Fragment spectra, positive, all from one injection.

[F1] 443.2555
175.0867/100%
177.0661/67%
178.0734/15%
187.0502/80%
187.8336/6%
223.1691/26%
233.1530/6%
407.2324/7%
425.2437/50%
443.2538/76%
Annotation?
Level 4: C25H35N2O5+. RT 48.0 min.
Peaks:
- 175.0867 C10H11N2O+
- 177.0661 C9H9N2O2+
- 178.0734 C9H10N2O2+•
- 187.0502 C10H7N2O2+
- 223.1691 C14H23O2+
- 233.1530 C15H21O2+
- 407.2324 C25H31N2O3+ (loss of 2 H2O)
- 425.2437 C25H33N2O4+ (loss of H2O)
- 443.2538 C25H35N2O5+ precursor

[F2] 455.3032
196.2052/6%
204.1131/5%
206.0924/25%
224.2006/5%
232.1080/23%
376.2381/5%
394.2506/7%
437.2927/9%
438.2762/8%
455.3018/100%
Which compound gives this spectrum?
The ion is C26H39N4O3+. Confidence 0.90. RT 47.0 min.
Peaks:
- 196.2052 C13H26N+
- 204.1131 C11H14N3O+
- 206.0924 C10H12N3O2+
- 224.2006 C14H26NO+
- 232.1080 C12H14N3O2+
- 376.2381 C24H30N3O+ (loss of C2H9NO2)
- 437.2927 C26H37N4O2+ (loss of H2O)
- 438.2762 C26H36N3O3+ (loss of NH3)
- 455.3018 C26H39N4O3+ precursor

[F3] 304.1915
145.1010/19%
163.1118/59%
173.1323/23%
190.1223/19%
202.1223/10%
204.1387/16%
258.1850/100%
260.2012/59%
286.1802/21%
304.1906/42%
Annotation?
The ion is C18H26NO3+. Confidence 0.99. RT 46.6 min.
Peaks:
- 145.1010 C11H13+
- 163.1118 C11H15O+
- 173.1323 C13H17+
- 190.1223 C12H16NO+
- 202.1223 C13H16NO+
- 204.1387 C13H18NO+
- 258.1850 C17H24NO+ (loss of CH2O2)
- 260.2012 C17H26NO+ (loss of CO2)
- 286.1802 C18H24NO2+ (loss of H2O)
- 304.1906 C18H26NO3+ precursor

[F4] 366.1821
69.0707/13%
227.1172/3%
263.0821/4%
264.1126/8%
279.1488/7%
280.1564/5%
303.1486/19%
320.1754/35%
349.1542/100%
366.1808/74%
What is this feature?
Likely formula C21H23N3O3 ([M+H]+, ion C21H24N3O3+). Confidence 0.97. RT 47.5 min.
Peaks:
- 69.0707 C5H9+
- 264.1126 C16H14N3O+
- 279.1488 C18H19N2O+ (loss of C3H5NO2)
- 303.1486 C20H19N2O+ (loss of CH5NO2)
- 320.1754 C20H22N3O+ (loss of CH2O2)
- 349.1542 C21H21N2O3+ (loss of NH3)
- 366.1808 C21H24N3O3+ precursor

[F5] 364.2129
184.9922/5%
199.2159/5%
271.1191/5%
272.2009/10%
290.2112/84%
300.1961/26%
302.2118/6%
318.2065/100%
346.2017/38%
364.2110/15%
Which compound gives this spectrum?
Likely formula C20H29NO5 ([M+H]+, ion C20H30NO5+). Confidence 0.89. RT 47.0 min.
Peaks:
- 272.2009 C18H26NO+ (loss of C2H4O4)
- 290.2112 C18H28NO2+ (loss of C2H2O3)
- 300.1961 C19H26NO2+ (loss of CH2O2 + H2O)
- 302.2118 C19H28NO2+ (loss of CH2O3)
- 318.2065 C19H28NO3+ (loss of CH2O2)
- 346.2017 C20H28NO4+ (loss of H2O)
- 364.2110 C20H30NO5+ precursor
Chance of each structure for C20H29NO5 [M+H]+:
- CCCCCCCCCCCC1=C(O)C(=O)C2=C(NC(C(=O)O)C2)C1=O (in silico) (16%)
- none of these (84%)

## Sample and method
Species: Streptomyces coelicolor
MS platform: Diones UltiMate 3000
Study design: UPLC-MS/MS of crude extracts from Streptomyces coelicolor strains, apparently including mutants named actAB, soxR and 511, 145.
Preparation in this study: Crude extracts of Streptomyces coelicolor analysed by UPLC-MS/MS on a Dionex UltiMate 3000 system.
Dataset: Streptomyces data August 2019
Tags: Streptomyces
